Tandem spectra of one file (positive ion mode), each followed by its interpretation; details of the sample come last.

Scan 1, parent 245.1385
79.0548 (60) [C6H7+] / 81.0696 (56) [C6H9+] /
83.0482 (35) [C5H7O+] / 83.0860 (122) [C6H11+] /
85.0652 (23) [C5H9O+] / 97.1007 (218) [C7H13+] /
107.0843 (110) / 121.0639 (53) [C8H9O+] /
123.0812 (30) [C8H11O+] / 125.0960 (365) [C8H13O+] /
126.1000 (56) / 135.0793 (31) /
143.1046 (51) / 153.0947 (37) /
171.1022 (312) [C9H15O3+ (C3H6O2 lost)] / 189.1123 (498) [C9H17O4+ (C3H4O lost)] /
190.1149 (49) / 209.1185 (32) /
209.1528 (39) / 227.1299 (250) /
228.1335 (51) / 245.1382 (1000) [C12H21O5+ (precursor)]
Interpretation: The ion is C12H21O5+. Confidence 0.99. RT 177 s.

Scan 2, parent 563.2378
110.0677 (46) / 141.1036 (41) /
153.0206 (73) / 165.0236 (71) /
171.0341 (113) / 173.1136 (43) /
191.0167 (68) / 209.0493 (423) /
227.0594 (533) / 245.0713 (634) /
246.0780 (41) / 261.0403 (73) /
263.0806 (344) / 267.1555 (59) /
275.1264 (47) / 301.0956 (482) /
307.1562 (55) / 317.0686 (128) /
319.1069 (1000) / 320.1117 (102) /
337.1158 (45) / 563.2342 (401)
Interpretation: No confident match or formula. RT 178 s.

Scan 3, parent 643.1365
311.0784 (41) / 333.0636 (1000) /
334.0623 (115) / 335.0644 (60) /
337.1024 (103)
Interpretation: The ion is C24H28N8NaO8S2+. Confidence 0.98. RT 192 s.

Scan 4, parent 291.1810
79.0547 (218) [C6H7+] / 83.0851 (357) [C6H11+] /
97.1019 (710) [C7H13+] / 102.0559 (73) /
107.0849 (291) [C8H11+] / 125.0965 (1000) [C8H13O+] /
126.0996 (104) / 135.0815 (261) /
138.0015 (74) / 148.1251 (68) /
153.0917 (284) [C9H13O2+] / 171.1042 (383) /
171.1383 (78) [C10H19O2+] / 189.1161 (235) /
199.1299 (276) / 217.1431 (749) [C11H21O4+ (C3H6O2 lost)] /
218.1451 (129) / 227.1306 (407) /
245.1383 (396) [C12H21O5+ (C2H6O lost)] / 260.2092 (72) /
273.1715 (648) / 274.1802 (93)
Interpretation: Likely formula C14H26O6 ([M+H]+, ion C14H27O6+). Confidence 0.94. RT 208 s.
Ranked candidates for C14H26O6 [M+H]+: 9-O-(2,3-dihydroxypropyl) 1-O-ethyl nonanedioate, CCOC(=O)CCCCCCCC(=O)OCC(O)CO (in silico), p=18% | none of these, p=82%

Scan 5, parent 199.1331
79.0534 (117) [C6H7+] / 81.0698 (142) [C6H9+] /
83.0862 (315) [C6H11+] / 93.0696 (114) [C7H9+] /
95.0861 (42) [C7H11+] / 97.1010 (1000) [C7H13+] /
107.0856 (290) [C8H11+ (C3H8O3 lost)] / 111.0789 (95) /
117.0693 (68) [C9H9+ (C2H10O3 lost)] / 125.0957 (860) [C8H13O+ (C3H6O2 lost)] /
135.0813 (189) [C9H11O+ (C2H8O2 lost)] / 143.1043 (65) /
153.0902 (170) [C9H13O2+ (C2H6O lost)] / 171.0992 (64) /
171.1349 (60)
Interpretation: The ion is C11H19O3+. Confidence 1.00. RT 222 s.
Ranked candidates for C11H20O4 [M+H-H2O]+: azelaic acid monoethyl ester, CCOC(=O)CCCCCCCC(=O)O, p=30% | none of these, p=70%

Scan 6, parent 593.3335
124.0746 (97) / 136.0724 (41) [C3H10N3O3+] /
138.0892 (102) [C6H10N4+•] / 162.0990 (58) /
164.0663 (108) [C4H10N3O4+] / 180.1024 (1000) [C10H14NO2+] /
195.0887 (41) / 210.1172 (46) /
227.1245 (44) [C7H19N2O6+] / 271.1328 (52) [C17H19O3+] /
301.1573 (79) / 303.1678 (722) /
304.1721 (133) / 337.1031 (41) /
343.1657 (150) [C19H23N2O4+] / 344.1756 (40) [C22H22N3O+] /
349.2022 (52) [C21H25N4O+] / 437.1514 (50) /
468.2508 (144) [C28H36O6+•] / 469.2602 (102) [C31H35NO3+•] /
549.2786 (58) / 558.2699 (61)
Interpretation: Likely formula C33H44N4O6 ([M+H]+, ion C33H45N4O6+). Confidence 0.94. RT 247 s.
Ranked candidates for C33H44N4O6 [M+H]+: Urobilinogen, CCC1=C(C)C(Cc2[nH]c(Cc3[nH]c(CC4NC(=O)C(C)=C4CC)c(C)c3CCC(=O)O)c(CCC(=O)O)c2C)NC1=O, p=47% | CCC1=C(C)C(Cc2[nH]c(Cc3[nH]c(CC4NC(=O)C(CC)=C4C)c(C)c3CCC(=O)O)c(CCC(=O)O)c2C)NC1=O, p=14% | none of these, p=39%

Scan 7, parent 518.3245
86.0955 (173) [C5H12N+] / 104.1066 (688) [C5H14NO+] /
105.1101 (57) / 124.9998 (177) [C2H6O4P+] /
184.0737 (999) [C5H15NO4P+] / 185.0790 (67) /
500.3111 (63) / 518.3236 (1000) [C26H49NO7P+ (precursor)]
Interpretation: Lipid: LPC 18:3 (C26H48NO7P, [M+H]+). Double-bond position and branching are not determined. RT 282 s.

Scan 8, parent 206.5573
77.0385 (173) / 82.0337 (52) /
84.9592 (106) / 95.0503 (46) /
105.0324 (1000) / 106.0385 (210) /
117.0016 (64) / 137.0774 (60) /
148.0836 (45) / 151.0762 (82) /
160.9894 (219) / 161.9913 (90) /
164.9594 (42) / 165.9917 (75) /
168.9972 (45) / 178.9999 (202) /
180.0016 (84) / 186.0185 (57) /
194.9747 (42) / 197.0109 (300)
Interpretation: No annotation. RT 288 s.

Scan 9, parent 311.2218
81.0697 (71) [C6H9+] / 97.0992 (48) /
99.0802 (144) [C6H11O+] / 105.0337 (78) [C7H5O+] /
107.0464 (46) / 107.0904 (45) /
111.0788 (46) / 137.0596 (43) [C8H9O2+] /
139.1085 (51) / 139.1317 (61) /
149.0605 (118) [C9H9O2+] / 153.0912 (48) [C9H13O2+] /
193.1245 (54) / 211.1302 (53) /
265.2188 (43) / 275.1974 (131) /
290.1696 (48) / 291.2129 (109) /
293.2119 (1000) [C18H29O3+ (H2O lost)] / 294.2149 (300) /
295.2294 (48) / 309.2346 (58)
Interpretation: Likely formula C18H30O4 ([M+H]+, ion C18H31O4+). Confidence 0.94. RT 303 s.

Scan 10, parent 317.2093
81.0695 (33) [C6H9+] / 91.0548 (35) [C7H7+] /
105.0332 (85) [C7H5O+] / 106.0381 (59) /
137.1317 (31) [C10H17+] / 149.0605 (544) [C9H9O2+] /
150.0630 (66) / 155.1054 (26) /
317.2089 (1000) [C18H30NaO3+ (precursor)]
Interpretation: The ion is C18H30NaO3+. This ion alone may not settle the call. Confidence 0.98. RT 327 s.

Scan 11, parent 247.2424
77.0399 (36) / 79.0541 (315) [C6H7+] /
81.0686 (70) / 93.0696 (208) [C7H9+] /
95.0856 (186) [C7H11+] / 107.0847 (211) [C8H11+] /
109.0987 (97) / 110.0792 (38) /
120.0919 (33) / 121.1002 (417) [C9H13+] /
123.1152 (89) / 135.1170 (141) [C10H15+] /
141.9984 (44) / 149.1349 (169) /
151.1476 (55) [C11H19+ (C7H12 lost)] / 163.1479 (47) [C12H19+ (C6H12 lost)] /
165.1638 (71) [C12H21+ (C6H10 lost)] / 177.1641 (161) [C13H21+ (C5H10 lost)] /
191.1832 (100) / 205.1978 (32) /
228.1139 (34) / 247.2411 (1000) [C18H31+ (precursor)]
Interpretation: The ion is C18H31+. This ion alone may not settle the call. Confidence 0.98. RT 357 s.

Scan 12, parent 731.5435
89.0587 (44) / 337.2065 (57) /
374.2595 (269) [C27H34O+•] / 374.7582 (119) /
377.2667 (1000) [C21H38NaO4+] / 378.2713 (288) /
379.2758 (44)
Interpretation: [2M+Na]+ of MG 18:2, C21H38O4. This ion alone may not settle the call. Confidence 0.90. RT 384 s.

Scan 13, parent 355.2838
81.0696 (128) [C6H9+] / 83.0858 (55) [C6H11+] /
93.0687 (44) / 95.0850 (190) [C7H11+] /
97.1005 (50) [C7H13+] / 107.0848 (34) [C8H11+] /
109.1011 (111) [C8H13+] / 121.1014 (42) [C9H13+] /
123.1163 (74) [C9H15+] / 133.1016 (56) [C10H13+] /
137.1325 (56) [C10H17+] / 149.1328 (46) [C11H17+] /
161.1329 (33) [C12H17+] / 163.1496 (48) /
165.1655 (45) / 175.1483 (49) [C13H19+] /
245.2272 (193) [C18H29+] / 246.2283 (37) /
263.2372 (324) [C18H31O+ (C3H8O3 lost)] / 264.2413 (41) /
337.2744 (135) [C21H37O3+ (H2O lost)] / 355.2831 (1000) [C21H39O4+ (precursor)]
Interpretation: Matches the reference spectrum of MG 18:2: C21H38O4, ion [M+H]+. The chain is known only by its carbons and double bonds. RT 385 s.

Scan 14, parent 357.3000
81.0695 (357) [C6H9+] / 83.0850 (292) [C6H11+] /
93.0694 (155) [C7H9+] / 95.0859 (411) [C7H11+] /
97.1013 (192) [C7H13+] / 107.0856 (336) [C8H11+] /
109.1006 (281) [C8H13+] / 121.1008 (385) [C9H13+] /
123.1142 (99) / 125.1300 (111) /
135.1169 (303) [C10H15+] / 149.1302 (125) /
151.1464 (90) / 163.0768 (188) /
163.1481 (134) [C12H19+] / 177.1663 (103) /
247.2418 (344) [C18H31+] / 265.2534 (1000) [C18H33O+ (C3H8O3 lost)] /
266.2523 (82) / 339.2896 (785) [C21H39O3+ (H2O lost)] /
340.2942 (110) / 355.2849 (108)
Interpretation: Likely formula C21H40O4 ([M+H]+, ion C21H41O4+). Confidence 0.96. RT 410 s.

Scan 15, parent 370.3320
85.1012 (51) [C6H13+] / 86.0965 (991) [C5H12N+] /
109.1003 (64) [C8H13+] / 132.1018 (1000) [C6H14NO2+] /
133.1050 (47) / 239.2386 (54)
Interpretation: Likely formula C22H43NO3 ([M+H]+, ion C22H44NO3+). Confidence 0.96. RT 431 s.
Ranked candidates for C22H43NO3 [M+H]+: Leu-C16:0, CCCCCCCCCCCCCCCC(=O)NC(CC(C)C)C(=O)O, p=30% | N-Palmitoyl isoleucine, CCCCCCCCCCCCCCCC(=O)NC(C(=O)O)C(C)CC, p=9% | none of these, p=61%

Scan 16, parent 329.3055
81.0690 (203) [C6H9+] / 83.0851 (416) [C6H11+] /
85.1011 (148) [C6H13+] / 93.0696 (165) [C7H9+] /
95.0852 (326) [C7H11+] / 97.0637 (167) /
97.1016 (317) [C7H13+] / 107.0856 (198) [C8H11+] /
109.1008 (220) [C8H13+] / 111.0810 (121) [C7H11O+] /
111.1167 (261) [C8H15+] / 121.1010 (374) [C9H13+] /
123.1172 (122) [C9H15+] / 125.1325 (119) [C9H17+] /
135.1178 (390) [C10H15+] / 149.1323 (340) [C11H17+] /
163.1477 (158) [C12H19+] / 247.2422 (1000) [C18H31+ (C2H10O3 lost)] /
248.2451 (166) / 265.2534 (812) [C18H33O+ (C2H8O2 lost)] /
266.2560 (170) / 311.2939 (422) [C20H39O2+ (H2O lost)]
Interpretation: Likely formula C20H40O3 ([M+H]+, ion C20H41O3+). Confidence 0.97. RT 437 s.
Ranked candidates for C20H40O3 [M+H]+: ethyl 12-hydroxyoctadecanoate, CCCCCCC(O)CCCCCCCCCCC(=O)OCC, p=9% | ethyl 10-hydroxyoctadecanoate, CCCCCCCCC(O)CCCCCCCCC(=O)OCC, p=7% | ethyl 9-hydroxyoctadecanoate, CCCCCCCCCC(O)CCCCCCCC(=O)OCC, p=6% | none of these, p=78%

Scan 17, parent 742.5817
91.0555 (71) / 108.0855 (87) /
117.0908 (145) [C6H13O2+] / 149.0451 (101) [C5H9O5+] /
175.1305 (106) / 239.0945 (130) [C15H13NO2+•] /
250.2517 (241) / 262.2538 (1000) [C18H32N+] /
263.2571 (122) / 280.2654 (108) /
299.0629 (116) / 359.0267 (106) /
532.5211 (96) / 544.5076 (349) [C36H66NO2+] /
545.5133 (204) [C33H69O5+] / 546.5152 (76) /
562.5195 (729) [C36H68NO3+] / 563.5411 (198) [C37H71O3+] /
724.5734 (183) [C42H78NO8+ (H2O lost)] / 725.5786 (149) [C42H79NO8+•] /
726.5728 (76) / 740.5694 (641)
Interpretation: Likely formula C42H79NO9 ([M+H]+, ion C42H80NO9+). Confidence 0.95. RT 535 s.

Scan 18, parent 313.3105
89.0603 (124) / 95.0878 (77) /
99.0438 (43) / 99.1168 (51) [C7H15+] /
105.0330 (75) / 125.0966 (108) [C8H13O+] /
149.0617 (219) / 149.1351 (51) /
163.1479 (43) [C12H19+] / 165.0487 (47) /
165.0894 (47) / 212.0082 (46) /
227.1977 (47) / 247.2489 (65) /
265.2505 (96) / 267.0829 (43) /
285.2444 (58) / 285.2780 (1000) [C18H37O2+ (C2H4 lost)] /
286.1024 (49) / 286.2914 (204) /
303.2935 (61) / 304.2983 (83)
Interpretation: Likely formula C20H40O2 ([M+H]+, ion C20H41O2+). Confidence 0.97. RT 551 s.
Ranked candidates for C20H40O2 [M+H]+: ethyl stearate, CCCCCCCCCCCCCCCCCC(=O)OCC, p=46% | eicosanoate, CCCCCCCCCCCCCCCCCCCC(=O)O, p=4% | none of these, p=50%

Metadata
Species: Homo sapiens
Mass spectrometer: maXis
Preparation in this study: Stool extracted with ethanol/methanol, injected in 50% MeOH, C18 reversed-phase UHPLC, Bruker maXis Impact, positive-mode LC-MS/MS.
Recent antibiotic use: <1 week
Material: stool
Extract: ethanol extraction
Study: CMI - UVA Fecal Metabolomics 10.11.2018
